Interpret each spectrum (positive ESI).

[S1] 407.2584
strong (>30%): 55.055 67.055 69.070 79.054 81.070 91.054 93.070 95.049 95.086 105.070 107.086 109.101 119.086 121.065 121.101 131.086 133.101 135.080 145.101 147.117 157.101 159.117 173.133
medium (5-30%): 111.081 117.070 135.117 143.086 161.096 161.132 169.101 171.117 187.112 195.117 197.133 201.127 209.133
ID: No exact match. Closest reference: FA 20:4;O ([M+H-H2O]+ 303.2319), shifted by +104.0262 (+C7H4O). That gives C27H35O3+. The formula is firmer than the structure. Retention time: 7.1 min.
Fragment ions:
201.127 = C14H17O+
187.112 = C13H15O+
173.133 = C13H17+
171.117 = C13H15+
161.132 = C12H17+
161.096 = C11H13O+
159.117 = C12H15+
157.101 = C12H13+
145.101 = C11H13+
143.086 = C11H11+
131.086 = C10H11+
119.086 = C9H11+
117.070 = C9H9+
109.101 = C8H13+
107.086 = C8H11+
105.070 = C8H9+
95.086 = C7H11+
93.070 = C7H9+
91.054 = C7H7+
81.070 = C6H9+
79.054 = C6H7+
69.070 = C5H9+
67.055 = C5H7+
55.055 = C4H7+

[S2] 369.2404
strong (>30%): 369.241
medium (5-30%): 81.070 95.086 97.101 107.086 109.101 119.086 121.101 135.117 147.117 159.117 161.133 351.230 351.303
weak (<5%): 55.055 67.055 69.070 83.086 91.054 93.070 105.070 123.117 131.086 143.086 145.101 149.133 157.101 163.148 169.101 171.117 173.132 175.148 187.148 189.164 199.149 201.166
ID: Likely formula C22H34O3 ([M+Na]+, ion C22H34NaO3+). Confidence 0.88. Retention time: 6.7 min.
Fragment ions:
369.241 = precursor
351.230 = C22H32NaO2+ (H2O lost)
199.149 = C15H19+
189.164 = C14H21+
187.148 = C14H19+
175.148 = C13H19+
173.132 = C13H17+
171.117 = C13H15+
169.101 = C13H13+
163.148 = C12H19+
161.133 = C12H17+
159.117 = C12H15+
157.101 = C12H13+
149.133 = C11H17+
145.101 = C11H13+
143.086 = C11H11+
131.086 = C10H11+
123.117 = C9H15+
119.086 = C9H11+
109.101 = C8H13+
107.086 = C8H11+
105.070 = C8H9+
97.101 = C7H13+
95.086 = C7H11+
93.070 = C7H9+
91.054 = C7H7+
83.086 = C6H11+
81.070 = C6H9+
69.070 = C5H9+
67.055 = C5H7+
55.055 = C4H7+

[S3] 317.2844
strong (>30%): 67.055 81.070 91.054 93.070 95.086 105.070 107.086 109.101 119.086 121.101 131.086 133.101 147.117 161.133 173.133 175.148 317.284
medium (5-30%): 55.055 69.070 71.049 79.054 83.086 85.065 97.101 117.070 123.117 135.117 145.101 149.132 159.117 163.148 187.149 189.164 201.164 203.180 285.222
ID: Composition C22H37O+; not identified further. Confidence 1.00. Retention time: 7.3 min.
Fragment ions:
317.284 = precursor
203.180 = C15H23+
201.164 = C15H21+
189.164 = C14H21+
187.149 = C14H19+
175.148 = C13H19+
173.133 = C13H17+
163.148 = C12H19+
161.133 = C12H17+
159.117 = C12H15+
149.132 = C11H17+
145.101 = C11H13+
131.086 = C10H11+
123.117 = C9H15+
119.086 = C9H11+
117.070 = C9H9+
109.101 = C8H13+
107.086 = C8H11+
105.070 = C8H9+
97.101 = C7H13+
95.086 = C7H11+
93.070 = C7H9+
91.054 = C7H7+
85.065 = C5H9O+
83.086 = C6H11+
81.070 = C6H9+
79.054 = C6H7+
71.049 = C4H7O+
69.070 = C5H9+
67.055 = C5H7+
55.055 = C4H7+

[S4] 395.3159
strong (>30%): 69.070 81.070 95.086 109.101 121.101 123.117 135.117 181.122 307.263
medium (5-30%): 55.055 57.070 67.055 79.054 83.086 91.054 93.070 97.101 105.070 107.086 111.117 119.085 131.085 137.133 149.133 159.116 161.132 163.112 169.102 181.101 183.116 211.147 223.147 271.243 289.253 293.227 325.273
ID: Composition C24H43O4+; not identified further. Confidence 1.00. Retention time: 7.1 min.
Fragment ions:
307.263 = C20H35O2+ (C4H8O2 lost)
293.227 = C22H29+
289.253 = C20H33O+
183.116 = C14H15+
181.122 = C11H17O2+
181.101 = C14H13+
169.102 = C13H13+
163.112 = C11H15O+
161.132 = C12H17+
159.116 = C12H15+
149.133 = C11H17+
137.133 = C10H17+
131.085 = C10H11+
123.117 = C9H15+
119.085 = C9H11+
111.117 = C8H15+
109.101 = C8H13+
107.086 = C8H11+
105.070 = C8H9+
97.101 = C7H13+
95.086 = C7H11+
93.070 = C7H9+
91.054 = C7H7+
83.086 = C6H11+
81.070 = C6H9+
79.054 = C6H7+
69.070 = C5H9+
67.055 = C5H7+
57.070 = C4H9+
55.055 = C4H7+

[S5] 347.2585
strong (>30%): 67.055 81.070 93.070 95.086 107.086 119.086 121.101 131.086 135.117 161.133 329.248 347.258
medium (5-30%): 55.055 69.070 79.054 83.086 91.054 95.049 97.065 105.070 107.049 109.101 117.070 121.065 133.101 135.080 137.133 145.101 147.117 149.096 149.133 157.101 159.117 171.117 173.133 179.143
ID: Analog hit: Dihydrotestosterone | CC12CCC3C(CCC4CC(=O)CCC43C)C1CCC2O | [M+H]+ | delta +56.0262 | +C3H4O. Ion C22H35O3+, neutral C22H34O3. The formula is firmer than the structure. Retention time: 7.3 min.
Fragment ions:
347.258 = precursor
329.248 = C22H33O2+ (H2O lost)
179.143 = C12H19O+
173.133 = C13H17+
171.117 = C13H15+
161.133 = C12H17+
159.117 = C12H15+
157.101 = C12H13+
149.133 = C11H17+
149.096 = C10H13O+
145.101 = C11H13+
135.080 = C9H11O+
131.086 = C10H11+
119.086 = C9H11+
117.070 = C9H9+
109.101 = C8H13+
107.086 = C8H11+
105.070 = C8H9+
97.065 = C6H9O+
95.086 = C7H11+
93.070 = C7H9+
91.054 = C7H7+
83.086 = C6H11+
81.070 = C6H9+
79.054 = C6H7+
69.070 = C5H9+
67.055 = C5H7+
55.055 = C4H7+

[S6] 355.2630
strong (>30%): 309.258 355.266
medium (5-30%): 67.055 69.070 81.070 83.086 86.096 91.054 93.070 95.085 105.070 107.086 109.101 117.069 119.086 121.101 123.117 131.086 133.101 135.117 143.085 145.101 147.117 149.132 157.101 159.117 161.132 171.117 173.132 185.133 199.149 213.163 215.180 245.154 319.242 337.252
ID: No confident match or formula. Retention time: 7.4 min.

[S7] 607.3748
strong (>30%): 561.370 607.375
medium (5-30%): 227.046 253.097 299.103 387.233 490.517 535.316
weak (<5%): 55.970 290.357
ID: Ion formula probably C36H51N2O6+. Confidence 0.71. Retention time: 7.6 min.
Possible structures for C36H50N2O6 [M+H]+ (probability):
COC1CC(OC(N)=O)C2C=CC3C=C(C)C=CC(C)C(C(C)=CC(C)NC(C)=O)OC(=O)C=CC=C(C)C=CC3(C)C2C1, p=0.22
other, p=0.78
Fragment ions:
607.375 = precursor
561.370 = C35H49N2O4+ (CH2O2 lost)
535.316 = C32H43N2O5+ (C4H8O lost)
387.233 = C27H31O2+
299.103 = C16H15N2O4+
253.097 = C15H13N2O2+
227.046 = C12H7N2O3+

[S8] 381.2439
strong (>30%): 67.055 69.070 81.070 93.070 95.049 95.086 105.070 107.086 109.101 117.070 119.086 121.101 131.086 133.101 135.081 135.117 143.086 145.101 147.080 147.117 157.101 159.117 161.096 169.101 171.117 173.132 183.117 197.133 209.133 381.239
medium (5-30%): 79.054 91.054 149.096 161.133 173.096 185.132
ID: Composition C25H33O3+; not identified further. Confidence 0.99. Retention time: 6.8 min.
Fragment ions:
381.239 = precursor
209.133 = C16H17+
197.133 = C15H17+
185.132 = C14H17+
183.117 = C14H15+
173.132 = C13H17+
173.096 = C12H13O+
171.117 = C13H15+
169.101 = C13H13+
161.133 = C12H17+
161.096 = C11H13O+
159.117 = C12H15+
157.101 = C12H13+
149.096 = C10H13O+
147.080 = C10H11O+
145.101 = C11H13+
143.086 = C11H11+
135.081 = C9H11O+
131.086 = C10H11+
119.086 = C9H11+
117.070 = C9H9+
109.101 = C8H13+
107.086 = C8H11+
105.070 = C8H9+
95.086 = C7H11+
95.049 = C6H7O+
93.070 = C7H9+
91.054 = C7H7+
81.070 = C6H9+
79.054 = C6H7+
69.070 = C5H9+
67.055 = C5H7+

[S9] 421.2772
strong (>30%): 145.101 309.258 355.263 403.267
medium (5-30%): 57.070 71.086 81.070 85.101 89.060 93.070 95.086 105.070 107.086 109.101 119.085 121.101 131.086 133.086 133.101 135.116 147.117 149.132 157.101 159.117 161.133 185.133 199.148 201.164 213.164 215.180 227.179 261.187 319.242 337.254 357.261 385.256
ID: Level 3: related to the [M+H]+ ion of methyl (3alpha)-3-hydroxy-12-oxocholan-24-oate, COC(=O)CCC(C)C1CCC2C3CCC4CC(O)CCC4(C)C3CC(=O)C12C, with +S -O (+15.9772 Da). Likely C25H40O3S, observed as [M+H]+. The link is tentative. Retention time: 7.2 min.
Fragment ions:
403.267 = C25H39O2S+ (H2O lost)
385.256 = C25H37OS+ (2 H2O lost)
355.263 = C24H35O2+ (CH6OS lost)
337.254 = C24H33O+ (CH8O2S lost)
319.242 = C24H31+
309.258 = C23H33+
227.179 = C17H23+
215.180 = C16H23+
213.164 = C16H21+
201.164 = C15H21+
199.148 = C15H19+
185.133 = C14H17+
161.133 = C12H17+
159.117 = C12H15+
157.101 = C12H13+
149.132 = C11H17+
145.101 = C11H13+
131.086 = C10H11+
119.085 = C9H11+
109.101 = C8H13+
107.086 = C8H11+
105.070 = C8H9+
95.086 = C7H11+
93.070 = C7H9+
81.070 = C6H9+

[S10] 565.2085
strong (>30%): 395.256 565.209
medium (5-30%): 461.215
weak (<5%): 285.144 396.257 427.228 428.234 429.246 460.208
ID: No confident match or formula. Retention time: 6.9 min.

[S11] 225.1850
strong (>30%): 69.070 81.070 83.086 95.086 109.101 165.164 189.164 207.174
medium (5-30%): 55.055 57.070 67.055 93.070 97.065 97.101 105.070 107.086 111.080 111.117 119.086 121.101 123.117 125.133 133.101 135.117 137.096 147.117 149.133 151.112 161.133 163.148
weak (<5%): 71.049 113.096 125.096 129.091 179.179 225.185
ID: Level 3: related to the [M+H-H2O]+ ion of 5-hydroxyculmorin, CC1(C)C(O)CCC2(C)C3C(O)CC2(C)C(O)C31, with -C (-12.0000 Da). Ion formula C14H25O2+. The formula is firmer than the structure. Retention time: 6.7 min.
Fragment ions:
225.185 = precursor
207.174 = C14H23O+ (H2O lost)
189.164 = C14H21+ (2 H2O lost)
179.179 = C13H23+ (CH2O2 lost)
165.164 = C12H21+ (C2H4O2 lost)
163.148 = C12H19+ (C2H6O2 lost)
161.133 = C12H17+ (C2H8O2 lost)
151.112 = C10H15O+ (C4H10O lost)
149.133 = C11H17+ (C3H8O2 lost)
137.096 = C9H13O+ (C5H12O lost)
125.133 = C9H17+
125.096 = C8H13O+
123.117 = C9H15+
119.086 = C9H11+
113.096 = C7H13O+
111.117 = C8H15+
111.080 = C7H11O+
109.101 = C8H13+
107.086 = C8H11+
105.070 = C8H9+
97.101 = C7H13+
97.065 = C6H9O+
95.086 = C7H11+
93.070 = C7H9+
83.086 = C6H11+
81.070 = C6H9+
69.070 = C5H9+
67.055 = C5H7+
57.070 = C4H9+
55.055 = C4H7+

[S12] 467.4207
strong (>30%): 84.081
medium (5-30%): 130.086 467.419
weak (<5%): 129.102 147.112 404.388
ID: Likely formula C28H54N2O3 ([M+H]+, ion C28H55N2O3+). Confidence 0.99. Retention time: 7.7 min.
Fragment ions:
467.419 = precursor
404.388 = C27H50NO+ (CH5NO2 lost)
130.086 = C6H12NO2+
84.081 = C5H10N+

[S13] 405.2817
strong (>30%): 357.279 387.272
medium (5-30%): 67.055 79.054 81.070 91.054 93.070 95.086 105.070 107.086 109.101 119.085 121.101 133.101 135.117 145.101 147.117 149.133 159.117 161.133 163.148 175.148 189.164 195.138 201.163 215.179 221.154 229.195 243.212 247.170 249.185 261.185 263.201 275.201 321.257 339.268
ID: Level 4: C25H41O2S+. Retention time: 7.5 min.
Fragment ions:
387.272 = C25H39OS+ (H2O lost)
357.279 = C24H37O2+ (CH4S lost)
339.268 = C24H35O+ (CH6OS lost)
321.257 = C24H33+ (CH8O2S lost)
275.201 = C18H27O2+
263.201 = C17H27O2+
261.185 = C17H25O2+
249.185 = C16H25O2+
247.170 = C16H23O2+
243.212 = C18H27+
229.195 = C17H25+
221.154 = C14H21O2+
215.179 = C16H23+
201.163 = C15H21+
195.138 = C12H19O2+
189.164 = C14H21+
175.148 = C13H19+
163.148 = C12H19+
161.133 = C12H17+
159.117 = C12H15+
149.133 = C11H17+
145.101 = C11H13+
119.085 = C9H11+
109.101 = C8H13+
107.086 = C8H11+
105.070 = C8H9+
95.086 = C7H11+
93.070 = C7H9+
91.054 = C7H7+
81.070 = C6H9+
79.054 = C6H7+
67.055 = C5H7+

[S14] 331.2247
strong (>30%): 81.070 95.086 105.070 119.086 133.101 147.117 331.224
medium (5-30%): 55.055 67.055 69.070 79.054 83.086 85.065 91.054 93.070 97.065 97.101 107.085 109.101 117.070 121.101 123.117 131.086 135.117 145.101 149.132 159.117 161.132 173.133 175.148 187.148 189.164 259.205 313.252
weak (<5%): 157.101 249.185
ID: Composition C19H32NaO3+; not identified further. Another ion of the same compound would help confirm this. Confidence 0.92. Retention time: 7.5 min.
Fragment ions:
331.224 = precursor
259.205 = C18H27O+ (CH5NaO2 lost)
249.185 = C16H25O2+ (C3H7NaO lost)
189.164 = C14H21+
187.148 = C14H19+
175.148 = C13H19+
173.133 = C13H17+
161.132 = C12H17+
159.117 = C12H15+
157.101 = C12H13+
149.132 = C11H17+
145.101 = C11H13+
131.086 = C10H11+
123.117 = C9H15+
119.086 = C9H11+
117.070 = C9H9+
109.101 = C8H13+
107.085 = C8H11+
105.070 = C8H9+
97.101 = C7H13+
97.065 = C6H9O+
95.086 = C7H11+
93.070 = C7H9+
91.054 = C7H7+
85.065 = C5H9O+
83.086 = C6H11+
81.070 = C6H9+
79.054 = C6H7+
69.070 = C5H9+
67.055 = C5H7+
55.055 = C4H7+

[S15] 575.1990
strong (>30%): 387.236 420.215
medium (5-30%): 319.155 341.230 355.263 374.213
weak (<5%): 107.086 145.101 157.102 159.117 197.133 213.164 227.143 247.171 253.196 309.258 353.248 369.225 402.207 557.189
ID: Unknown. Retention time: 7.3 min.

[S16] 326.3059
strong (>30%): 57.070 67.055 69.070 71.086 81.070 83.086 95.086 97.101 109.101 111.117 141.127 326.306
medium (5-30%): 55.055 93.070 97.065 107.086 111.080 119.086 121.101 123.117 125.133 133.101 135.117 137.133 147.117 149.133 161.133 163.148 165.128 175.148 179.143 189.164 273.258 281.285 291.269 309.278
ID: Level 3: related to FA 18:1 amide, with +C2H4O (+44.0262 Da). That gives C20H39NO2 ([M+H]+). The formula is firmer than the structure. Retention time: 7.3 min.
Fragment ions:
326.306 = precursor
309.278 = C20H37O2+ (NH3 lost)
291.269 = C20H35O+ (H2O + NH3 lost)
179.143 = C12H19O+
165.128 = C11H17O+
163.148 = C12H19+
149.133 = C11H17+
141.127 = C9H17O+
125.133 = C9H17+
123.117 = C9H15+
119.086 = C9H11+
111.117 = C8H15+
111.080 = C7H11O+
109.101 = C8H13+
107.086 = C8H11+
97.101 = C7H13+
97.065 = C6H9O+
95.086 = C7H11+
93.070 = C7H9+
83.086 = C6H11+
81.070 = C6H9+
71.086 = C5H11+
69.070 = C5H9+
67.055 = C5H7+
57.070 = C4H9+
55.055 = C4H7+

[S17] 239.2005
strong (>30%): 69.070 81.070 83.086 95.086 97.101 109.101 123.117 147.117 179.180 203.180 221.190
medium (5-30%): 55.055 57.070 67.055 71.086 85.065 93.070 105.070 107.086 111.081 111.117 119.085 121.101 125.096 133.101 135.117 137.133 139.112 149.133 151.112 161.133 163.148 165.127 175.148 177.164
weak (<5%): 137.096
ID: Composition C15H27O2+; not identified further. Confidence 1.00. Retention time: 6.6 min.
Fragment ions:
221.190 = C15H25O+ (H2O lost)
203.180 = C15H23+ (2 H2O lost)
179.180 = C13H23+ (C2H4O2 lost)
177.164 = C13H21+ (C2H6O2 lost)
175.148 = C13H19+ (C2H8O2 lost)
165.127 = C11H17O+ (C4H10O lost)
163.148 = C12H19+ (C3H8O2 lost)
161.133 = C12H17+ (C3H10O2 lost)
151.112 = C10H15O+ (C5H12O lost)
149.133 = C11H17+ (C4H10O2 lost)
139.112 = C9H15O+
137.133 = C10H17+
137.096 = C9H13O+
125.096 = C8H13O+
123.117 = C9H15+
119.085 = C9H11+
111.117 = C8H15+
111.081 = C7H11O+
109.101 = C8H13+
107.086 = C8H11+
105.070 = C8H9+
97.101 = C7H13+
95.086 = C7H11+
93.070 = C7H9+
85.065 = C5H9O+
83.086 = C6H11+
81.070 = C6H9+
71.086 = C5H11+
69.070 = C5H9+
67.055 = C5H7+
57.070 = C4H9+
55.055 = C4H7+

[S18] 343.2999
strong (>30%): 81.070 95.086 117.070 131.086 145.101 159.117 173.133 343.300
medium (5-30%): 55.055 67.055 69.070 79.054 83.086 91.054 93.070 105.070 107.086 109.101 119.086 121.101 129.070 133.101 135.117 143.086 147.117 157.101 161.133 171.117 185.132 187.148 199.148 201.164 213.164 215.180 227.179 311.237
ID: Composition C24H39O+; not identified further. Confidence 0.94. Retention time: 7.3 min.
Fragment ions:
343.300 = precursor
227.179 = C17H23+
215.180 = C16H23+
213.164 = C16H21+
201.164 = C15H21+
199.148 = C15H19+
187.148 = C14H19+
185.132 = C14H17+
173.133 = C13H17+
171.117 = C13H15+
161.133 = C12H17+
159.117 = C12H15+
157.101 = C12H13+
145.101 = C11H13+
143.086 = C11H11+
131.086 = C10H11+
129.070 = C10H9+
119.086 = C9H11+
117.070 = C9H9+
109.101 = C8H13+
107.086 = C8H11+
105.070 = C8H9+
95.086 = C7H11+
93.070 = C7H9+
91.054 = C7H7+
83.086 = C6H11+
81.070 = C6H9+
79.054 = C6H7+
69.070 = C5H9+
67.055 = C5H7+
55.055 = C4H7+

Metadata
Source given for the study: environmental samples
Acquired on: Q Exactive
Run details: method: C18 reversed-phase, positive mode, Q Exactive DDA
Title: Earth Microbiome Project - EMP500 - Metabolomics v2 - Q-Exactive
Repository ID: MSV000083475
